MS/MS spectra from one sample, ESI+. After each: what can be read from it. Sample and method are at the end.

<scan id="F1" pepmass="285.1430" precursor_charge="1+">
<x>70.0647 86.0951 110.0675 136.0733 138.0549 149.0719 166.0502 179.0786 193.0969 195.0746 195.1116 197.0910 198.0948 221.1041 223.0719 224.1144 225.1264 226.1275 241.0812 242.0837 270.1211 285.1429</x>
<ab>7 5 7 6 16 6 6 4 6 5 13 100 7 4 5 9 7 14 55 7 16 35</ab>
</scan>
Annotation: Formula C13H20N2O5, ion [M+H]+. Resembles Palythene (CC=CNC1=C(OC)C(=NCC(=O)O)CC(O)(CO)C1) but not peak for peak; possibly an isomer. The spectrum does not separate it from CCC=NC1=C(OC)C(=NCC(=O)O)CC(O)(CO)C1. Retention time: 31 s.
Annotated peaks: 285.1429: precursor; 270.1211: C12H18N2O5+•; 241.0812: C10H13N2O5+ (loss of C3H8); 197.0910: C9H13N2O3+ (loss of C4H8O2); 195.1116: C10H15N2O2+ (loss of C3H6O3); 138.0549: C7H8NO2+ (loss of C6H13NO3)

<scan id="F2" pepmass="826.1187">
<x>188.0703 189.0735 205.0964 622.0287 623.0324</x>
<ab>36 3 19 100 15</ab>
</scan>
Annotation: No annotation. Retention time: 58 s.

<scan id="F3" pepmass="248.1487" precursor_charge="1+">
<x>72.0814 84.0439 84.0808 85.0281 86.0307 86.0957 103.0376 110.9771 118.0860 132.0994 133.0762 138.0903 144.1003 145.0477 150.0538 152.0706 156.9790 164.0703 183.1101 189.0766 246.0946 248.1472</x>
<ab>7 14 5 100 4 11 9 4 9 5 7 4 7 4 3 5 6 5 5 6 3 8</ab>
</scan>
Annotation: CAR 4:0;O, C11H21NO5, [M+H]+; acylcarnitine by its class-specific fragments. Retention time: 21 s.
Annotated peaks: 248.1472: precursor; 164.0703: C9H10NO2+ (loss of C2H12O3); 152.0706: C8H10NO2+ (loss of C3H12O3); 118.0860: C5H12NO2+ (loss of C6H10O3); 86.0957: C5H12N+ (loss of C6H10O5); 85.0281: C4H5O2+ (loss of C7H17NO3); 84.0808: C5H10N+ (loss of C6H12O5); 84.0439: C4H6NO+ (loss of C7H16O4); 72.0814: C4H10N+ (loss of C7H12O5)

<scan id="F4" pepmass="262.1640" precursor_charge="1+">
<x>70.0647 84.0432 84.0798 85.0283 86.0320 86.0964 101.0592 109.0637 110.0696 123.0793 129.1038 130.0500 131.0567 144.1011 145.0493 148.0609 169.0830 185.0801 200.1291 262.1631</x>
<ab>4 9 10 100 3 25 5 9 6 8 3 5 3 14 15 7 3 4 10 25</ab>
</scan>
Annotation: Level 3: CAR 5:0;O | C12H23NO5 | [M+H]+. Retention time: 25 s.
Annotated peaks: 262.1631: precursor; 148.0609: C5H10NO4+ (loss of C7H14O); 145.0493: C6H9O4+ (loss of C6H15NO); 144.1011: C7H14NO2+ (loss of C5H10O3); 130.0500: C5H8NO3+ (loss of C7H16O2); 123.0793: C8H11O+ (loss of C4H13NO4); 109.0637: C7H9O+ (loss of C5H15NO4); 101.0592: C5H9O2+ (loss of C7H15NO3); 86.0964: C5H12N+ (loss of C7H12O5); 85.0283: C4H5O2+ (loss of C8H19NO3); 84.0798: C5H10N+ (loss of C7H14O5); 84.0432: C4H6NO+ (loss of C8H18O4)

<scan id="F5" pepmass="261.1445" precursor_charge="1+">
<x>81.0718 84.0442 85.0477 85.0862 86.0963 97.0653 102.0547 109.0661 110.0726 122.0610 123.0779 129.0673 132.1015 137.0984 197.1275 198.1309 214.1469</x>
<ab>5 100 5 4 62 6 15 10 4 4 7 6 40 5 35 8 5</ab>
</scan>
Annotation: Ion C11H21N2O5+, likely [M+H]+ of C11H20N2O5; structure open. Class: Carboxylic acids and derivatives. Retention time: 44 s.
Ranked candidates for C11H20N2O5 [M+H]+: 0.50 Glu-Leu, CC(C)CC(NC(=O)C(N)CCC(=O)O)C(=O)O; 0.04 glutamylisoleucine, CCC(C)C(NC(=O)C(N)CCC(=O)O)C(=O)O; 0.46 other
Annotated peaks: 197.1275: C10H17N2O2+ (loss of CH2O2 + H2O); 132.1015: C6H14NO2+ (loss of C5H7NO3); 102.0547: C4H8NO2+ (loss of C7H13NO3); 97.0653: C6H9O+ (loss of C5H12N2O4); 86.0963: C5H12N+ (loss of C6H9NO5); 84.0442: C4H6NO+ (loss of C7H15NO4)

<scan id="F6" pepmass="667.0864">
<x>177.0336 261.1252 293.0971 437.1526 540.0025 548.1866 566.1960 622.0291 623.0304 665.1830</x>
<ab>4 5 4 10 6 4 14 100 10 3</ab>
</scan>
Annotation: Not annotated. Retention time: 44 s.

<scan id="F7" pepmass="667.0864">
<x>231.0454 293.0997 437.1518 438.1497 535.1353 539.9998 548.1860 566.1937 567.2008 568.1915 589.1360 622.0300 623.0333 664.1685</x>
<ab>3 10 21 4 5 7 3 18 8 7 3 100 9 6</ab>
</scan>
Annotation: Unassigned. Retention time: 48 s.

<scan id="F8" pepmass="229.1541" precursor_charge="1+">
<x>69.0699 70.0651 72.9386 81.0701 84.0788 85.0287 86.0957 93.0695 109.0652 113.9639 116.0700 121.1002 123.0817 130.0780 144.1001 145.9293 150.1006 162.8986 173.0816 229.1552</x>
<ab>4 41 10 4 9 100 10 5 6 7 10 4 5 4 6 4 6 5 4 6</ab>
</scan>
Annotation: Ion formula C11H21N2O3+; adduct and structure open. Retention time: 51 s.
Annotated peaks: 229.1552: precursor; 121.1002: C9H13+ (loss of C2H8N2O3); 116.0700: C5H10NO2+ (loss of C6H11NO); 109.0652: C7H9O+ (loss of C4H12N2O2); 93.0695: C7H9+ (loss of C4H12N2O3); 86.0957: C5H12N+ (loss of C6H9NO3); 85.0287: C4H5O2+ (loss of C7H16N2O); 81.0701: C6H9+ (loss of C5H12N2O3); 70.0651: C4H8N+ (loss of C7H13NO3)

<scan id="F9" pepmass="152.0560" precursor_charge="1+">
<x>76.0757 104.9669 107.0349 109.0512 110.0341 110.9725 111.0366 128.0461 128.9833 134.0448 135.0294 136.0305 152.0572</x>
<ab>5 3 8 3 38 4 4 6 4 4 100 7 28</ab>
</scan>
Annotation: Putatively guanine (C5H5N5O, [M+H]+): Nc1nc(=O)c2[nH]cnc2[nH]1. Class: Imidazopyrimidines. Retention time: 24 s.
Annotated peaks: 152.0572: precursor; 135.0294: C5H3N4O+ (loss of NH3); 134.0448: C5H4N5+ (loss of H2O); 110.0341: C4H4N3O+ (loss of CH2N2); 109.0512: C4H5N4+ (loss of HNCO)

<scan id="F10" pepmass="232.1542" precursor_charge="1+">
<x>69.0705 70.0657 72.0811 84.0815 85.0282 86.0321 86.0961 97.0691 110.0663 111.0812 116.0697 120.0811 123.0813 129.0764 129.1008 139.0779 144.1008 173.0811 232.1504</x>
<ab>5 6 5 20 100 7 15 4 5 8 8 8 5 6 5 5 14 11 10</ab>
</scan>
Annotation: Level 3: CAR 4:0 | C11H21NO4 | [M+H]+. Retention time: 52 s.
Annotated peaks: 173.0811: C8H13O4+ (loss of C3H9N); 144.1008: C7H14NO2+ (loss of C4H8O2); 120.0811: C8H10N+ (loss of C3H12O4); 116.0697: C5H10NO2+ (loss of C6H12O2); 86.0961: C5H12N+ (loss of C6H10O4); 85.0282: C4H5O2+ (loss of C7H17NO2); 84.0815: C5H10N+ (loss of C6H12O4); 72.0811: C4H10N+ (loss of C7H12O4); 70.0657: C4H8N+ (loss of C7H14O4); 69.0705: C5H9+ (loss of C6H13NO4)

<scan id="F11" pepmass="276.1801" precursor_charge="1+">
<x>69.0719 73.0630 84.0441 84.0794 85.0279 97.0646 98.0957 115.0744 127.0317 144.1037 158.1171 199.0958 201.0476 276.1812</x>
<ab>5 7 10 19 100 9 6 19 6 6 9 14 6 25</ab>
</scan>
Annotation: Ion formula C13H26NO5+; adduct and structure open. Class: Fatty Acyls. Retention time: 32 s.
Annotated peaks: 276.1812: precursor; 199.0958: C10H15O4+ (loss of C3H11NO); 158.1171: C8H16NO2+ (loss of C5H10O3); 115.0744: C6H11O2+ (loss of C7H15NO3); 98.0957: C6H12N+ (loss of C7H14O5); 97.0646: C6H9O+ (loss of C7H17NO4); 85.0279: C4H5O2+ (loss of C9H21NO3); 84.0441: C4H6NO+ (loss of C9H20O4)

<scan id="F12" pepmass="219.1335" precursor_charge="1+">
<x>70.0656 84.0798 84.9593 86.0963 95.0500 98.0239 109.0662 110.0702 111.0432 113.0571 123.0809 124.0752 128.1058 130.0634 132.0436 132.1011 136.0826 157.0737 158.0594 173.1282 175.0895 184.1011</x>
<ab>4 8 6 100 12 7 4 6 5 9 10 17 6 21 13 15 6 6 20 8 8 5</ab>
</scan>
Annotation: Ion C9H19N2O4+, likely [M+H]+ of C9H18N2O4; structure open. Class: Carboxylic acids and derivatives. Retention time: 34 s.
Annotated peaks: 173.1282: C8H17N2O2+ (loss of CH2O2); 132.1011: C6H14NO2+ (loss of C3H5NO2); 128.1058: C7H14NO+ (loss of C2H5NO3); 124.0752: C7H10NO+ (loss of C2H9NO3); 123.0809: C8H11O+ (loss of CH8N2O3); 111.0432: C6H7O2+ (loss of C3H12N2O2); 98.0239: C4H4NO2+ (loss of C5H15NO2); 86.0963: C5H12N+ (loss of C4H7NO4); 84.0798: C5H10N+ (loss of C4H9NO4); 70.0656: C4H8N+ (loss of C5H11NO4)

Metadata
Study organism: Homo sapiens
Instrument: maXis
Run details: extract: ethanol; material: anchovies; method: C18 RP-UHPLC, positive polarity, Bruker maXis Impact
Dataset: CIAO C18-LC-MS/MS Positive Polarity
